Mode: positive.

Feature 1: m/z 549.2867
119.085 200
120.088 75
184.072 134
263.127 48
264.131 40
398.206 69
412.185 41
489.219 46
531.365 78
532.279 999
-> Not annotated. Retention time: 122 s.

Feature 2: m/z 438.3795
89.060 155
133.085 258
177.111 79
239.149 999 C10H23O6+
421.353 510 C23H49O6+
438.380 803 precursor
-> Ion C23H52NO6+, likely [M+NH4]+ of C23H48O6; structure open. Likely class: Organooxygen compounds. Estimated probability 0.98. Retention time: 124 s.
Chance of each structure for C23H48O6 [M+NH4]+: 2-[2-[2-[2-(2-tridecoxyethoxy)ethoxy]ethoxy]ethoxy]ethanol, CCCCCCCCCCCCCOCCOCCOCCOCCOCCO, p=20%; CCCCCCCCCCCC(C)OCCOCCOCCOCCOCCO (in silico), p=8%; CC(C)CC(C)CCCC(C)CCOCCOCCOCCOCCOCCO, p=3%; none of these, p=69%

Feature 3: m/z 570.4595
89.060 44 C4H9O2+
133.085 94 C6H13O3+
177.111 59 C8H17O4+
221.139 19 C10H21O5+
327.200 21 C14H31O8+
371.228 432 C16H35O9+
511.279 56
512.361 29
553.432 95 C29H61O9+
570.458 999 precursor
-> Ion C29H64NO9+, likely [M+NH4]+ of C29H60O9; structure open. Likely class: Organooxygen compounds. Estimated probability 0.96. Retention time: 124 s.
Chance of each structure for C29H60O9 [M+NH4]+: CCCCCCCCCCCC(C)OCCOCCOCCOCCOCCOCCOCCOCCO, p=23%; CCCCCCCCCCCCCOCCOCCOCCOCCOCCOCCOCCOCCO, p=6%; CCCCCCC(CCCCCC)OCCOCCOCCOCCOCCOCCOCCOCCO (in silico), p=3%; none of these, p=68%

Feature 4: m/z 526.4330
89.060 69
133.085 147
177.111 76
184.072 32
223.050 30
283.177 28
327.202 587 C14H31O8+
397.061 24
453.122 109
509.186 312
509.404 148 C27H57O8+
526.431 999 precursor
-> Ion C27H60NO8+, likely [M+NH4]+ of C27H56O8; structure open. Likely class: Organooxygen compounds. Estimated probability 0.91. Retention time: 127 s.

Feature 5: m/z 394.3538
89.060 164
133.086 198
151.096 40 C6H15O4+
177.112 65
195.122 999 C8H19O5+
377.328 718
394.354 527 precursor
-> Ion C21H48NO5+, likely [M+NH4]+ of C21H44O5; structure open. Likely class: Organooxygen compounds. Estimated probability 0.95. Retention time: 129 s.
Chance of each structure for C21H44O5 [M+NH4]+: 2-[2-[2-(2-tridecoxyethoxy)ethoxy]ethoxy]ethanol, CCCCCCCCCCCCCOCCOCCOCCOCCO, p=26%; 2-[2-[2-[2-(11-methyldodecoxy)ethoxy]ethoxy]ethoxy]ethanol, CC(C)CCCCCCCCCCOCCOCCOCCOCCO, p=3%; none of these, p=71%

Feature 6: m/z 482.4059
89.060 147
133.085 239
177.111 138
239.148 41 C10H23O6+
283.175 925 C12H27O7+
465.380 395 C25H53O7+
482.405 999 precursor
-> Ion C25H56NO7+, likely [M+NH4]+ of C25H52O7; structure open. Likely class: Organooxygen compounds. Estimated probability 0.94. Retention time: 129 s.
Chance of each structure for C25H52O7 [M+NH4]+: CCCCCCCCCCCCCOCCOCCOCCOCCOCCOCCO, p=22%; CCCCCCCCCCCC(C)OCCOCCOCCOCCOCCOCCO (in silico), p=10%; none of these, p=68%

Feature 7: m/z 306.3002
89.060 372
107.070 999 C4H11O3+
171.147 40
219.173 101
289.274 825 C17H37O3+
306.300 365 precursor
-> Ion C17H40NO3+, likely [M+NH4]+ of C17H36O3; structure open. Likely class: Organooxygen compounds. Estimated probability 0.95. Retention time: 138 s.
Chance of each structure for C17H36O3 [M+NH4]+: 2-(2-tridecoxyethoxy)ethanol, CCCCCCCCCCCCCOCCOCCO, p=44%; 2-[2-(11-methyldodecoxy)ethoxy]ethanol, CC(C)CCCCCCCCCCOCCOCCO, p=3%; none of these, p=53%

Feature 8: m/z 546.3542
104.107 150 C5H14NO+
146.981 98 C2H5NaO4P+
341.306 161 C21H41O3+
443.253 42 C21H41NaO6P+
487.280 929 C23H45NaO7P+
544.615 46
546.354 999 precursor
-> C26H54NO7P, seen as [M+Na]+: LPC 18:0. Belongs to lysophosphatidylcholine. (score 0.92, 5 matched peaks). Retention time: 140 s.

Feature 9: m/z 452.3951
89.059 139
133.085 240
177.112 69
239.149 999 C10H23O6+
435.368 495 C24H51O6+
452.395 901 precursor
-> Ion C24H54NO6+, likely [M+NH4]+ of C24H50O6; structure open. Likely class: Organooxygen compounds. Estimated probability 0.98. Retention time: 151 s.
Chance of each structure for C24H50O6 [M+NH4]+: CCCCCCCCCCCCCCOCCOCCOCCOCCOCCO, p=43%; CCCCCCCCCCCCC(C)OCCOCCOCCOCCOCCO (in silico), p=5%; none of these, p=52%

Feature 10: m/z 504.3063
341.307 80
443.255 127 C21H41NaO6P+
461.264 601 C21H43NaO7P+
504.308 999 precursor
-> C23H48NO7P, seen as [M+Na]+: LPE 18:0. Class: lysophosphatidylethanolamine. Retention time: 154 s.

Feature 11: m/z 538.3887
104.106 39 C5H14NO+
184.072 190 C5H15NO4P+
355.320 12 C22H43O3+
520.377 106 C27H55NO6P+
536.672 9
538.388 999 precursor
-> LPC 19:0, C27H56NO7P, [M+H]+; lysophosphatidylcholine by its class-specific fragments. Retention time: 173 s.

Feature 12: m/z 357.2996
69.071 33
81.072 43
83.086 31 C6H11+
95.085 64 C7H11+
109.099 52
121.100 88 C9H13+
135.116 107 C10H15+
149.130 66
177.166 39
247.242 317 C18H31+
265.252 615 C18H33O+
283.262 126 C18H35O2+
339.290 773 C21H39O3+
357.302 999 precursor
-> Composition C21H41O4+; not identified further. Likely class: Glycerolipids. Estimated probability 1.00. Retention time: 174 s.

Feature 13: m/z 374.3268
95.086 41 C7H11+
121.101 81 C9H13+
135.116 86 C10H15+
149.132 50 C11H17+
247.243 243 C18H31+
265.253 614 C18H33O+
283.266 106
339.290 980 C21H39O3+
357.300 999 C21H41O4+
374.328 254 precursor
-> [M+NH4]+ of MG 18:1, C21H40O4. Estimated probability 0.91. Retention time: 174 s.

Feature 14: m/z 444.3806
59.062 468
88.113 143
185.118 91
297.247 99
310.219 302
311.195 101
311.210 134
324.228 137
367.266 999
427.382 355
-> No annotation. Retention time: 187 s.

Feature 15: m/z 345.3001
253.252 198 C17H33O+
271.261 57 C17H35O2+
327.289 999 C20H39O3+
328.084 115
345.300 375 precursor
-> Composition C20H41O4+; not identified further. Likely class: Glycerolipids. Estimated probability 1.00. Retention time: 190 s.

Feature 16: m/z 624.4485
165.090 317 C10H13O2+
431.390 999 C29H51O2+
607.424 142
624.449 608 precursor
-> Ion C35H62NO8+, likely [M+NH4]+ of C35H58O8; structure open. Likely class: Prenol lipids. Estimated probability 1.00. Retention time: 195 s.
Chance of each structure for C35H58O8 [M+NH4]+: Cc1c(C)c2c(c(C)c1OC1OC(C(=O)O)C(O)C(O)C1O)CCC(C)(CCCC(C)CCCC(C)CCCC(C)C)O2 (in silico), p=23%; none of these, p=77%

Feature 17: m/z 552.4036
104.107 39 C5H14NO+
184.073 192 C5H15NO4P+
369.334 12 C23H45O3+
534.393 112 C28H57NO6P+
550.647 11
552.402 999 precursor
-> [M+H]+ of LPC 20:0, C28H58NO7P (rule-based lipid annotation). Retention time: 197 s.

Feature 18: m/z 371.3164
55.055 40 C4H7+
59.062 70
71.086 58 C5H11+
101.060 131 C5H9O2+
111.043 231 C6H7O2+
129.054 885 C6H9O3+
147.064 267
241.181 208
259.189 291 C14H27O4+
268.968 50
268.986 51
371.315 999 precursor
-> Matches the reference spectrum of Di(2-ethylhexyl) adipate. Formula C22H42O4, ion [M+H]+, structure CCCCC(CC)COC(=O)CCCCC(=O)OCC(CC)CCCC. Belongs to Lipids and lipid-like molecules > Fatty Acyls. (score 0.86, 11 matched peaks). Retention time: 210 s.

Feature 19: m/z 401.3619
67.055 62
109.100 714 C8H13+
127.111 119 C8H15O+
239.238 64
365.342 504 C24H45O2+
383.352 999 C24H47O3+
401.357 371 precursor
-> Ion C24H49O4+, likely [M+H]+ of C24H48O4; structure open. Likely class: Fatty Acyls. Estimated probability 1.00. Retention time: 220 s.

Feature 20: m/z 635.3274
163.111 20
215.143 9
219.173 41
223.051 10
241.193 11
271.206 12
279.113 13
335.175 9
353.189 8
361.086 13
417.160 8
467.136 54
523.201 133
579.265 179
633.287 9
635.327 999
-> Not annotated. Retention time: 228 s.

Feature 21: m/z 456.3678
315.305 163 C23H39+
317.320 67 C23H41+
333.315 397 C23H41O+
335.331 55 C23H43O+
351.327 490 C23H43O2+
361.311 142 C24H41O2+
379.321 83 C24H43O3+
395.353 76 C25H47O3+
415.273 62
421.330 72 C26H45O4+
439.343 999 C26H47O5+
456.370 599 precursor
-> Ion C26H50NO5+, likely [M+NH4]+ of C26H46O5; structure open. Likely class: Fatty Acyls. Estimated probability 0.99. Retention time: 243 s.
Chance of each structure for C26H46O5 [M+NH4]+: CCCCCCCCCCCCCCCCCC=C1CC(CO)(COC(C)=O)OC1=O, p=46%; none of these, p=54%

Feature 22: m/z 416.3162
57.072 36
88.112 77
107.046 26
119.087 67
120.088 29
133.062 31
135.080 379 C9H11O+
178.103 41
184.069 29
191.142 248 C13H19O+
193.120 203
247.207 170 C17H27O+
249.172 40
249.196 51
255.196 31 C15H27O3+
287.163 300 C18H23O3+
303.142 40
343.225 478 C22H31O3+
381.312 43
399.322 24
399.346 203
416.316 999 precursor
-> Composition C26H42NO3+; not identified further. Likely class: Benzene and substituted derivatives. Estimated probability 0.93. Retention time: 265 s.
Chance of each structure for C26H38O3 [M+NH4]+: CC(C)(C)c1ccc(OCCCOCCCOc2ccc(C(C)(C)C)cc2)cc1 (in silico), p=11%; none of these, p=89%

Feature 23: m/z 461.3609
149.058 111
177.055 306 C10H9O3+
179.068 104
217.124 41
219.101 45 C13H15O3+
419.352 231 C27H47O3+
425.340 125 C29H45O2+
443.352 999 C29H47O3+
461.362 968 precursor
-> Composition C29H49O4+; not identified further. Likely class: Prenol lipids. Estimated probability 0.99. Retention time: 268 s.
Chance of each structure for C29H48O4 [M+H]+: Cc1c(C)c2c(c(C(=O)O)c1O)CCC(C)(CCCC(C)CCCC(C)CCCC(C)C)O2, p=27%; Cc1c(O)c(C)c(C(=O)O)c2c1CCC(C)(CCCC(C)CCCC(C)CCCC(C)C)O2, p=23%; Cc1c(O)c(C(=O)O)c(C)c2c1CCC(C)(CCCC(C)CCCC(C)CCCC(C)C)O2 (in silico), p=5%; CCCCCCCCCCCCCCCCC1(C)CCc2c(c(C)c(C)c(O)c2C(=O)O)O1, p=4%; none of these, p=41%

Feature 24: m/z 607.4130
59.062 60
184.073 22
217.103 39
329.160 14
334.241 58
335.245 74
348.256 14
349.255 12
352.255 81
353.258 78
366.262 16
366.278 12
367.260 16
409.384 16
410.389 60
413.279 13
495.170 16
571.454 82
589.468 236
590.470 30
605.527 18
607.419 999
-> No annotation. Retention time: 274 s.

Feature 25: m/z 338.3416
57.072 16
59.062 21
69.071 23
81.071 14
83.086 27 C6H11+
95.085 18 C7H11+
97.101 24 C7H13+
109.100 14 C8H13+
111.116 13 C8H15+
121.100 19 C9H13+
123.116 15 C9H15+
125.095 13 C8H13O+
135.116 30 C10H15+
149.130 23
163.148 17 C12H19+
240.231 15 C15H30NO+
254.246 13 C16H32NO+
268.264 14 C17H34NO+
282.275 14
303.303 123 C22H39+
321.316 192 C22H41O+
338.343 999 precursor
-> Composition C22H44NO+; not identified further. Likely class: Fatty Acyls. Estimated probability 1.00. Retention time: 274 s.

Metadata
Organism: Mus musculus
Time: 24 weeks of age
Strain: C57BL/6
Material: plasma
Treatment: high-fat diet, diet reversed to control
Project: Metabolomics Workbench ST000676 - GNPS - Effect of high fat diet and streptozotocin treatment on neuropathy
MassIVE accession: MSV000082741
